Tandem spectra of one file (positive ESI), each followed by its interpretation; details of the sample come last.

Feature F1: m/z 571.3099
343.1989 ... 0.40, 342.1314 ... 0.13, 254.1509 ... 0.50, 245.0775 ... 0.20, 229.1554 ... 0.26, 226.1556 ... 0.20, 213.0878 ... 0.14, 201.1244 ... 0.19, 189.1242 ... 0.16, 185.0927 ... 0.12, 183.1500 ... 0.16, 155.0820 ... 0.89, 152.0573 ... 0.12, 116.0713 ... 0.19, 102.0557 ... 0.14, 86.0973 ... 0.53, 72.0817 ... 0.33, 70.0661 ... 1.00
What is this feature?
Ion C25H43N6O9+, likely [M+H]+ of C25H42N6O9; structure open. Class: Polypeptides. (p = 0.93). Retention 9.7 min.
Annotated peaks: 70.0661 = C4H8N+ | 72.0817 = C4H10N+ | 86.0973 = C5H12N+ | 102.0557 = C4H8NO2+ | 116.0713 = C5H10NO2+ | 152.0573 = C5H6N5O+ | 155.0820 = C7H11N2O2+ | 183.1500 = C10H19N2O+ | 185.0927 = C8H13N2O3+ | 189.1242 = C8H17N2O3+ | 201.1244 = C9H17N2O3+ | 213.0878 = C9H13N2O4+ | 226.1556 = C11H20N3O2+ | 229.1554 = C11H21N2O3+ | 245.0775 = C9H13N2O6+ | 254.1509 = C12H20N3O3+ | 342.1314 = C14H20N3O7+

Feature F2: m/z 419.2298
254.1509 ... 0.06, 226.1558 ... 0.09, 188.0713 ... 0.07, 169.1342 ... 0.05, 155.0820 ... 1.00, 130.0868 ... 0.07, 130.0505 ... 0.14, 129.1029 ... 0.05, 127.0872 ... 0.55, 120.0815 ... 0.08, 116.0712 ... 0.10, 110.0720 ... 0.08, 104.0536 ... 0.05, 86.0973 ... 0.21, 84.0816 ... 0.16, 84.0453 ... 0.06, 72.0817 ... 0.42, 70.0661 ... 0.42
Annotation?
Ion C21H31N4O5+, likely [M+H]+ of C21H30N4O5; structure open. Class: Polypeptides. (p = 0.96). Retention 9.7 min.
Annotated peaks: 70.0661 = C4H8N+ | 72.0817 = C4H10N+ | 84.0453 = C4H6NO+ | 84.0816 = C5H10N+ | 86.0973 = C5H12N+ | 110.0720 = C5H8N3+ | 116.0712 = C5H10NO2+ | 120.0815 = C8H10N+ | 127.0872 = C6H11N2O+ | 129.1029 = C6H13N2O+ | 130.0505 = C5H8NO3+ | 130.0868 = C6H12NO2+ | 155.0820 = C7H11N2O2+ | 169.1342 = C9H17N2O+ | 188.0713 = C11H10NO2+ | 226.1558 = C11H20N3O2+ | 254.1509 = C12H20N3O3+
Candidates for C21H30N4O5 [M+H]+, with the chance of each: CC(C)C(NC(=O)C1CCCN1C(=O)CN)C(=O)NC(Cc1ccccc1)C(=O)O (in silico) (0.16) | other (0.84)

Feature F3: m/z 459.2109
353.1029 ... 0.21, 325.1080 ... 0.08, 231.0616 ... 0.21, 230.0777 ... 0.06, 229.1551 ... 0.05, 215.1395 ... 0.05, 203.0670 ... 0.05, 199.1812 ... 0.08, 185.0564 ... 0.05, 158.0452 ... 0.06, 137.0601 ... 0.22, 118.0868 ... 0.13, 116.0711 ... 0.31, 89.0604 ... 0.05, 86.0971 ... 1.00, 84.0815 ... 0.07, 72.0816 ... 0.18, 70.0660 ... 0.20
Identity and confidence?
Ion C19H31N4O9+, likely [M+H]+ of C19H30N4O9; structure open. Class: Polypeptides. (p = 0.93). Retention 9.7 min.
Annotated peaks: 70.0660 = C4H8N+ | 72.0816 = C4H10N+ | 84.0815 = C5H10N+ | 86.0971 = C5H12N+ | 89.0604 = C4H9O2+ | 116.0711 = C5H10NO2+ | 118.0868 = C5H12NO2+ | 137.0601 = C8H9O2+ | 158.0452 = C6H8NO4+ | 185.0564 = C7H9N2O4+ | 199.1812 = C11H23N2O+ | 203.0670 = C7H11N2O5+ | 215.1395 = C10H19N2O3+ | 229.1551 = C11H21N2O3+ | 230.0777 = C8H12N3O5+ | 231.0616 = C8H11N2O6+
Candidates for C19H30N4O9 [M+H]+, with the chance of each: CC(C)CC(NC(=O)C(CC(=O)O)NC(=O)C(N)CC(=O)O)C(=O)N1CCCC1C(=O)O (in silico) (0.05) | CCC(C)C(NC(=O)C(CC(=O)O)NC(=O)C(N)CC(=O)O)C(=O)N1CCCC1C(=O)O (in silico) (0.05) | other (0.90)

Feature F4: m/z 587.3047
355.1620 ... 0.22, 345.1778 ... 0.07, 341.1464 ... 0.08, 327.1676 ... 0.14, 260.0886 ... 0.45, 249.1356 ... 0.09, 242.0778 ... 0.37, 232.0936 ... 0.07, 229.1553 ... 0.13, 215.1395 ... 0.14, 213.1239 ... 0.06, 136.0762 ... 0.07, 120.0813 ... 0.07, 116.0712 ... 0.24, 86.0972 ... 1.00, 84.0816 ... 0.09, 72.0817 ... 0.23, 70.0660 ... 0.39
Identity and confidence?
Ion C25H43N6O10+, likely [M+H]+ of C25H42N6O10; structure open. (p = 0.99). Retention 9.7 min.
Annotated peaks: 70.0660 = C4H8N+ | 72.0817 = C4H10N+ | 84.0816 = C5H10N+ | 86.0972 = C5H12N+ | 116.0712 = C5H10NO2+ | 120.0813 = C8H10N+ | 136.0762 = C8H10NO+ | 213.1239 = C10H17N2O3+ | 215.1395 = C10H19N2O3+ | 229.1553 = C11H21N2O3+ | 232.0936 = C8H14N3O5+ | 242.0778 = C9H12N3O5+ | 260.0886 = C9H14N3O6+

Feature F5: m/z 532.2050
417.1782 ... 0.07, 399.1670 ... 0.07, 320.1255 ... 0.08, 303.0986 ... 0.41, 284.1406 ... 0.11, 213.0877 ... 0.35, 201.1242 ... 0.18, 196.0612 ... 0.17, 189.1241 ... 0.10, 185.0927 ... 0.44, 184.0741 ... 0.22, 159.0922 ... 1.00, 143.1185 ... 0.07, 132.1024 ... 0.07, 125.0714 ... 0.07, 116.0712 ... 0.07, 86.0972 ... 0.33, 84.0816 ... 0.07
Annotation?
Ion C24H30N5O9+, likely [M+H]+ of C24H29N5O9; structure open. (p = 0.99). Retention 9.7 min.
Annotated peaks: 84.0816 = C5H10N+ | 86.0972 = C5H12N+ | 116.0712 = C5H10NO2+ | 125.0714 = C6H9N2O+ | 132.1024 = C6H14NO2+ | 143.1185 = C7H15N2O+ | 159.0922 = C10H11N2+ | 184.0741 = C9H12O4+• | 185.0927 = C8H13N2O3+ | 189.1241 = C8H17N2O3+ | 196.0612 = C9H10NO4+ | 201.1242 = C9H17N2O3+ | 213.0877 = C9H13N2O4+ | 284.1406 = C16H18N3O2+ | 303.0986 = C15H15N2O5+ | 320.1255 = C15H18N3O5+ | 417.1782 = C20H25N4O6+
Candidates for C24H29N5O9 [M+H]+, with the chance of each: NC(CC(=O)O)C(=O)N1CCCC1C(=O)NC(Cc1c[nH]c2ccccc12)C(=O)NC(CC(=O)O)C(=O)O (in silico) (0.19) | other (0.81)

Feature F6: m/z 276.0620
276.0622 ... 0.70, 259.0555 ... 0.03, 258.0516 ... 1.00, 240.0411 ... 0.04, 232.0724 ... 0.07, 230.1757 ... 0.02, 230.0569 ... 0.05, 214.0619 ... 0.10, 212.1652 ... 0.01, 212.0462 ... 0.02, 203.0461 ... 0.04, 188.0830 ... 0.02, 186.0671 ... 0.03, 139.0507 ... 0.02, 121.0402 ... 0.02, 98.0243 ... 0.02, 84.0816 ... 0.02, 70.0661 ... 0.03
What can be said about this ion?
Ion C12H10N3O5+, likely [M+H]+ of C12H9N3O5; structure open. (p = 0.94). Retention 9.8 min.
Annotated peaks: 203.0461 = C10H7N2O3+ (loss of C2H3NO2) | 214.0619 = C11H8N3O2+ (loss of CH2O3) | 230.0569 = C11H8N3O3+ (loss of CH2O2) | 232.0724 = C11H10N3O3+ (loss of CO2) | 258.0516 = C12H8N3O4+ (loss of H2O) | 276.0622 = precursor

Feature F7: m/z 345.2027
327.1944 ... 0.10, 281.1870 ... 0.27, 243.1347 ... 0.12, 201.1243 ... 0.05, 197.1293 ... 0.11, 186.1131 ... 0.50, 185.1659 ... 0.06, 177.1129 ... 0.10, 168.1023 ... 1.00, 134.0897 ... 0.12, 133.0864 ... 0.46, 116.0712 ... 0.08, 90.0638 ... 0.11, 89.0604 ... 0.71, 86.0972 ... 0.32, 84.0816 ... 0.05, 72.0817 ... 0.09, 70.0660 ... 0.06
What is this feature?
Ion C16H29N2O6+, likely [M+H]+ of C16H28N2O6; structure open. Class: Carboxylic acids and derivatives. (p = 0.99). Retention 9.8 min.
Annotated peaks: 70.0660 = C4H8N+ | 72.0817 = C4H10N+ | 84.0816 = C5H10N+ | 86.0972 = C5H12N+ | 89.0604 = C4H9O2+ | 116.0712 = C5H10NO2+ | 133.0864 = C6H13O3+ | 168.1023 = C9H14NO2+ | 177.1129 = C8H17O4+ | 185.1659 = C10H21N2O+ | 186.1131 = C9H16NO3+ | 197.1293 = C10H17N2O2+ | 201.1243 = C9H17N2O3+ | 243.1347 = C11H19N2O4+ | 281.1870 = C15H25N2O3+ (loss of CH2O2 + H2O) | 327.1944 = C16H27N2O5+ (loss of H2O)

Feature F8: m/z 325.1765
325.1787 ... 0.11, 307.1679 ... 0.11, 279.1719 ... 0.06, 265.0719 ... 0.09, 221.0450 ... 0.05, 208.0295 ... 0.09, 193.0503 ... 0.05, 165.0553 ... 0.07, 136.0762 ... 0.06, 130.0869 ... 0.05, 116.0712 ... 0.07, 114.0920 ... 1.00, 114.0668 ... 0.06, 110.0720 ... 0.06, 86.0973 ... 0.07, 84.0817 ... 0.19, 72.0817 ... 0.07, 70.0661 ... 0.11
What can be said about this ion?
Ion formula probably C16H25N2O5+. (p = 0.84). Retention 9.8 min.
Annotated peaks: 70.0661 = C4H8N+ | 72.0817 = C4H10N+ | 84.0817 = C5H10N+ | 86.0973 = C5H12N+ | 114.0920 = C6H12NO+ | 116.0712 = C5H10NO2+ | 130.0869 = C6H12NO2+ | 136.0762 = C8H10NO+ | 165.0553 = C9H9O3+ | 193.0503 = C10H9O4+ | 279.1719 = C15H23N2O3+ (loss of CH2O2) | 307.1679 = C16H23N2O4+ (loss of H2O) | 325.1787 = precursor

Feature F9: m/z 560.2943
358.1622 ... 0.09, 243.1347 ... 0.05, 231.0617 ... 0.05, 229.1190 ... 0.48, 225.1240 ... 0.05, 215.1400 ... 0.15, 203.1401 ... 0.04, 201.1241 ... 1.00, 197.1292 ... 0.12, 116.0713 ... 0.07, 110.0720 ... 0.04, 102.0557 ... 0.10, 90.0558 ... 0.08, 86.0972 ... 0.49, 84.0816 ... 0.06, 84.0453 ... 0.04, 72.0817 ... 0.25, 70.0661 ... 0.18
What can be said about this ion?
Ion C24H42N5O10+, likely [M+H]+ of C24H41N5O10; structure open. (p = 0.97). Retention 9.8 min.
Annotated peaks: 70.0661 = C4H8N+ | 72.0817 = C4H10N+ | 84.0453 = C4H6NO+ | 84.0816 = C5H10N+ | 86.0972 = C5H12N+ | 90.0558 = C3H8NO2+ | 102.0557 = C4H8NO2+ | 110.0720 = C5H8N3+ | 116.0713 = C5H10NO2+ | 197.1292 = C10H17N2O2+ | 201.1241 = C9H17N2O3+ | 203.1401 = C9H19N2O3+ | 215.1400 = C10H19N2O3+ | 225.1240 = C11H17N2O3+ | 229.1190 = C10H17N2O4+ | 231.0617 = C8H11N2O6+ | 243.1347 = C11H19N2O4+ | 358.1622 = C15H24N3O7+

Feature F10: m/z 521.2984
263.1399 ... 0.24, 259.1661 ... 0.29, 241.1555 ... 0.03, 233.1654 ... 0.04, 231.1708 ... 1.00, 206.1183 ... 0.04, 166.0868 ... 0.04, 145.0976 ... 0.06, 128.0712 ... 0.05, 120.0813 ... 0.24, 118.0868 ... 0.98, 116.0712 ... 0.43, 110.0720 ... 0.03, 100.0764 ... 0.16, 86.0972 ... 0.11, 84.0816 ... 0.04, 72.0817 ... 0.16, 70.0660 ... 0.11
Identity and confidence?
Composition C26H41N4O7+; not identified further. Class: Carboxylic acids and derivatives. (p = 0.99). Retention 9.9 min.
Annotated peaks: 70.0660 = C4H8N+ | 72.0817 = C4H10N+ | 86.0972 = C5H12N+ | 100.0764 = C5H10NO+ | 116.0712 = C5H10NO2+ | 118.0868 = C5H12NO2+ | 120.0813 = C8H10N+ | 128.0712 = C6H10NO2+ | 145.0976 = C6H13N2O2+ | 231.1708 = C11H23N2O3+ | 259.1661 = C12H23N2O4+ | 263.1399 = C14H19N2O3+

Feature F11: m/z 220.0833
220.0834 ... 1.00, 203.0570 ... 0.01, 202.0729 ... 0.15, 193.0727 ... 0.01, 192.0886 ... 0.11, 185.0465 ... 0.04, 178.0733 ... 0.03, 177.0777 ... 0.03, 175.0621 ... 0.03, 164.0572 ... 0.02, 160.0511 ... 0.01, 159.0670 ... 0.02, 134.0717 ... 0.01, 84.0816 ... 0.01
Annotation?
[M+H]+ of C9H9N5O2; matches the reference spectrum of CCC(=O)c1cnc2[nH]c(N)nc(=O)c2n1. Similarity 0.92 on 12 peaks. Retention 9.9 min.
Annotated peaks: 134.0717 = C7H8N3+ (loss of C2H2N2O2) | 159.0670 = C8H7N4+ (loss of CH3NO2) | 160.0511 = C8H6N3O+ (loss of CH4N2O) | 164.0572 = C6H6N5O+ (loss of C3H4O) | 175.0621 = C8H7N4O+ (loss of CH3NO) | 177.0777 = C8H9N4O+ (loss of HNCO) | 178.0733 = C7H8N5O+ (loss of C2H2O) | 185.0465 = C9H5N4O+ (loss of H2O + NH3) | 192.0886 = C8H10N5O+ (loss of CO) | 193.0727 = C8H9N4O2+ (loss of HCN) | 202.0729 = C9H8N5O+ (loss of H2O) | 203.0570 = C9H7N4O2+ (loss of NH3) | 220.0834 = precursor

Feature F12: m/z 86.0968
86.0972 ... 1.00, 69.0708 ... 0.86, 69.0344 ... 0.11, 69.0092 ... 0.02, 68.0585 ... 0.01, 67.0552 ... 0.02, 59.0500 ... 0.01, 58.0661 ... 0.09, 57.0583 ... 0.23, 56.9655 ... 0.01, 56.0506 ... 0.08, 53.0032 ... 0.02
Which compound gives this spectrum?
Ion formula probably C5H12N+. Possibly formed in the source. (p = 0.87). Retention 10.0 min.
Annotated peaks: 56.0506 = C3H6N+ (loss of C2H6) | 58.0661 = C3H8N+ (loss of C2H4) | 69.0708 = C5H9+ (loss of NH3) | 86.0972 = precursor

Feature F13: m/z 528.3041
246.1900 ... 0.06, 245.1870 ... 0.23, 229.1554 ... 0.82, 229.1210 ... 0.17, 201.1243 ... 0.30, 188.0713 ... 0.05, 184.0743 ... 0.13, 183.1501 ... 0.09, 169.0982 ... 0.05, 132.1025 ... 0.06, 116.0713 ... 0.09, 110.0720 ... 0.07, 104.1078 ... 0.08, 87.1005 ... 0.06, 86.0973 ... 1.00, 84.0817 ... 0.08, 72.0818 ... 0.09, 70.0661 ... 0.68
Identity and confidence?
Ion C24H42N5O8+, likely [M+H]+ of C24H41N5O8; structure open. Class: Polypeptides. (p = 0.93). Retention 10.1 min.
Annotated peaks: 70.0661 = C4H8N+ | 72.0818 = C4H10N+ | 84.0817 = C5H10N+ | 86.0973 = C5H12N+ | 104.1078 = C5H14NO+ | 110.0720 = C5H8N3+ | 116.0713 = C5H10NO2+ | 132.1025 = C6H14NO2+ | 169.0982 = C8H13N2O2+ | 183.1501 = C10H19N2O+ | 184.0743 = C9H12O4+• | 188.0713 = C11H10NO2+ | 201.1243 = C9H17N2O3+ | 229.1554 = C11H21N2O3+ | 245.1870 = C12H25N2O3+

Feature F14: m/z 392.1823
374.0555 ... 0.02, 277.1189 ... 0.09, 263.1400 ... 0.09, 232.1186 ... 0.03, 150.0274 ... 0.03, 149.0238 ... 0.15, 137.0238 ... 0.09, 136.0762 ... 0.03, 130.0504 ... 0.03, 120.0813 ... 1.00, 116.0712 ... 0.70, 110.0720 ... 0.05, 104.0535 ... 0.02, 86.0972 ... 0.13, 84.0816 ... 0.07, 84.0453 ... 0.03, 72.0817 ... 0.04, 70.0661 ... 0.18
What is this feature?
Ion C19H26N3O6+, likely [M+H]+ of C19H25N3O6; structure open. Class: Carboxylic acids and derivatives. (p = 0.99). Retention 10.1 min.
Annotated peaks: 70.0661 = C4H8N+ | 72.0817 = C4H10N+ | 84.0816 = C5H10N+ | 86.0972 = C5H12N+ | 110.0720 = C5H8N3+ | 116.0712 = C5H10NO2+ | 120.0813 = C8H10N+ | 137.0238 = C7H5O3+ | 149.0238 = C8H5O3+ | 263.1400 = C14H19N2O3+ | 277.1189 = C14H17N2O4+

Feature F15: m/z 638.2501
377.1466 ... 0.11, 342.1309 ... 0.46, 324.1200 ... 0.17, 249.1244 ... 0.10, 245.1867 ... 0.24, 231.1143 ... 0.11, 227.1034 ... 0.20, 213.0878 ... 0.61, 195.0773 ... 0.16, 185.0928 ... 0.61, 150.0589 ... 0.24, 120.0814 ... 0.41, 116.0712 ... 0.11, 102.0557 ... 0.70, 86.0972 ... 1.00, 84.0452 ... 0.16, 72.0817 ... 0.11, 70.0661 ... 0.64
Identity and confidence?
Ion C28H40N5O10S+, likely [M+H]+ of C28H39N5O10S; structure open. Class: Polypeptides. (p = 0.99). Retention 10.1 min.
Annotated peaks: 70.0661 = C4H8N+ | 72.0817 = C4H10N+ | 84.0452 = C4H6NO+ | 86.0972 = C5H12N+ | 102.0557 = C4H8NO2+ | 116.0712 = C5H10NO2+ | 120.0814 = C8H10N+ | 150.0589 = C5H12NO2S+ | 185.0928 = C8H13N2O3+ | 195.0773 = C9H11N2O3+ | 213.0878 = C9H13N2O4+ | 227.1034 = C10H15N2O4+ | 231.1143 = C13H15N2O2+ | 245.1867 = C12H25N2O3+ | 249.1244 = C13H17N2O3+
Candidates for C28H39N5O10S [M+H]+, with the chance of each: CSCCC(NC(=O)C(Cc1ccccc1)NC(=O)C(CCC(=O)O)NC(=O)C1CCCN1C(=O)C(N)CC(=O)O)C(=O)O (in silico) (0.19) | other (0.81)

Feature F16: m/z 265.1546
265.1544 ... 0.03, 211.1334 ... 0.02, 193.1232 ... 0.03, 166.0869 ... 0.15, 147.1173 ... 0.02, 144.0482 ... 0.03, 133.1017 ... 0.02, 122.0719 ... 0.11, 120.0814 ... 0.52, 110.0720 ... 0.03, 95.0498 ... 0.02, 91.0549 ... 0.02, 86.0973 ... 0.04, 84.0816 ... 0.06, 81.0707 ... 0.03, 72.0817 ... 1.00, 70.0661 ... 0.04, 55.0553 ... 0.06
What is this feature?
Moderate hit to Valylphenylalanine, CC(C)C(N)C(O)=NC(Cc1ccccc1)C(=O)O; C14H20N2O3 as [M+H]+. The formula is firmer than the structure. Class: Organic acids and derivatives > Carboxylic acids and derivatives. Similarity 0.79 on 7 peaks. Retention 10.1 min.
Annotated peaks: 55.0553 = C4H7+ | 70.0661 = C4H8N+ | 72.0817 = C4H10N+ | 84.0816 = C5H10N+ | 86.0973 = C5H12N+ | 120.0814 = C8H10N+ | 166.0869 = C9H12NO2+ (loss of C5H9NO) | 265.1544 = precursor

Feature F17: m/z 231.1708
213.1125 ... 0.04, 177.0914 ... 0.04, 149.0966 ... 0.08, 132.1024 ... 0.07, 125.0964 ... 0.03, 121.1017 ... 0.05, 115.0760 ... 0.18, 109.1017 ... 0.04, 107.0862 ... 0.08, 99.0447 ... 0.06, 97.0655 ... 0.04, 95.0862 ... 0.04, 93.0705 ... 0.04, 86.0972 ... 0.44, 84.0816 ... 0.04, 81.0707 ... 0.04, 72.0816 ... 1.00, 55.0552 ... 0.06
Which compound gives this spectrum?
Ion C11H23N2O3+, likely [M+H]+ of C11H22N2O3; structure open. Class: Carboxylic acids and derivatives. (p = 0.99). Retention 10.2 min.
Annotated peaks: 55.0552 = C4H7+ | 72.0816 = C4H10N+ | 84.0816 = C5H10N+ | 86.0972 = C5H12N+ | 93.0705 = C7H9+ | 97.0655 = C6H9O+ | 99.0447 = C5H7O2+ | 107.0862 = C8H11+ | 109.1017 = C8H13+ | 115.0760 = C6H11O2+ | 121.1017 = C9H13+ | 132.1024 = C6H14NO2+ (loss of C5H9NO) | 149.0966 = C10H13O+ (loss of CH10N2O2)
Candidates for C11H22N2O3 [M+H]+, with the chance of each: Valylleucine, CC(C)CC(NC(=O)C(N)C(C)C)C(=O)O (0.07) | ValylIsoleucine, CCC(C)C(NC(=O)C(N)C(C)C)C(=O)O (0.05) | other (0.88)

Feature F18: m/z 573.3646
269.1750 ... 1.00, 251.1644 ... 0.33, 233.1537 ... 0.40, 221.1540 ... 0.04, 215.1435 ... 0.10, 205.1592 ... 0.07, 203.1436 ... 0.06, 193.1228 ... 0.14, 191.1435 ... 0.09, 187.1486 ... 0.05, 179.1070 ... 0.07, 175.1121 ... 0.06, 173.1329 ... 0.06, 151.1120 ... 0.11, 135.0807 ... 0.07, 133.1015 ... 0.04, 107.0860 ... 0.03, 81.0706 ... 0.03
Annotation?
Composition C30H53O10+; not identified further. (p = 0.95). Retention 10.2 min.
Annotated peaks: 135.0807 = C9H11O+ | 151.1120 = C10H15O+ | 173.1329 = C13H17+ | 175.1121 = C12H15O+ | 179.1070 = C11H15O2+ | 187.1486 = C14H19+ | 191.1435 = C13H19O+ | 193.1228 = C12H17O2+ | 203.1436 = C14H19O+ | 205.1592 = C14H21O+ | 215.1435 = C15H19O+ | 233.1537 = C15H21O2+ | 251.1644 = C15H23O3+ | 269.1750 = C15H25O4+

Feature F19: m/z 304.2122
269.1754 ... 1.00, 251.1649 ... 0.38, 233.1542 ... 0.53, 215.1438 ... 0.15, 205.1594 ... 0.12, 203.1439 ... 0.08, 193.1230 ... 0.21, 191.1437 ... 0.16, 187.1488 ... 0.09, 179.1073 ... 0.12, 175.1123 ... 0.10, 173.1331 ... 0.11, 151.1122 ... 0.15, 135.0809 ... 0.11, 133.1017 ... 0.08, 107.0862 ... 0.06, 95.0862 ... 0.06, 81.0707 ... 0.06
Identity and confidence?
Ion C15H30NO5+, likely [M+NH4]+ of C15H26O5; structure open. (p = 0.97). Retention 10.2 min.
Annotated peaks: 81.0707 = C6H9+ | 95.0862 = C7H11+ | 107.0862 = C8H11+ | 133.1017 = C10H13+ | 135.0809 = C9H11O+ | 151.1122 = C10H15O+ | 173.1331 = C13H17+ | 175.1123 = C12H15O+ | 187.1488 = C14H19+ | 191.1437 = C13H19O+ | 193.1230 = C12H17O2+ | 203.1439 = C14H19O+ | 205.1594 = C14H21O+ (loss of CH9NO4) | 215.1438 = C15H19O+ (loss of H11NO4) | 233.1542 = C15H21O2+ (loss of H9NO3) | 251.1649 = C15H23O3+ (loss of 2 H2O + NH3) | 269.1754 = C15H25O4+ (loss of H2O + NH3)

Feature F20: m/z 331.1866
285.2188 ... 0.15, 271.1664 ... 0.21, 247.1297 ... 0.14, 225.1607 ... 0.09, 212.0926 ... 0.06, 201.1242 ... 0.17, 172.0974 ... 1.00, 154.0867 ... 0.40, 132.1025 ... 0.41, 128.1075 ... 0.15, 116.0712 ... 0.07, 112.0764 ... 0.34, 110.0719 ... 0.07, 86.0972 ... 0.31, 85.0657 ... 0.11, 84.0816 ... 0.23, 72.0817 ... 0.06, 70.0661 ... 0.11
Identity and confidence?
Ion C15H27N2O6+, likely [M+H]+ of C15H26N2O6; structure open. Class: Carboxylic acids and derivatives. (p = 0.96). Retention 10.3 min.
Annotated peaks: 70.0661 = C4H8N+ | 72.0817 = C4H10N+ | 84.0816 = C5H10N+ | 85.0657 = C5H9O+ | 86.0972 = C5H12N+ | 112.0764 = C6H10NO+ | 116.0712 = C5H10NO2+ | 128.1075 = C7H14NO+ | 132.1025 = C6H14NO2+ | 154.0867 = C8H12NO2+ | 172.0974 = C8H14NO3+ | 201.1242 = C9H17N2O3+ | 212.0926 = C10H14NO4+ | 225.1607 = C12H21N2O2+ | 247.1297 = C10H19N2O5+ (loss of C5H8O) | 271.1664 = C13H23N2O4+ (loss of C2H4O2)

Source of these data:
Sample origin: Mus musculus
Instrument: Q-Exactive
Study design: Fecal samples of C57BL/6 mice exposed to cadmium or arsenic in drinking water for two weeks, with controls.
Medium: drinking water
Method: nanoLC Q-Exactive positive DDA
Material: feces
Strain: C57BL/6
Time: 2 weeks exposure
Dataset: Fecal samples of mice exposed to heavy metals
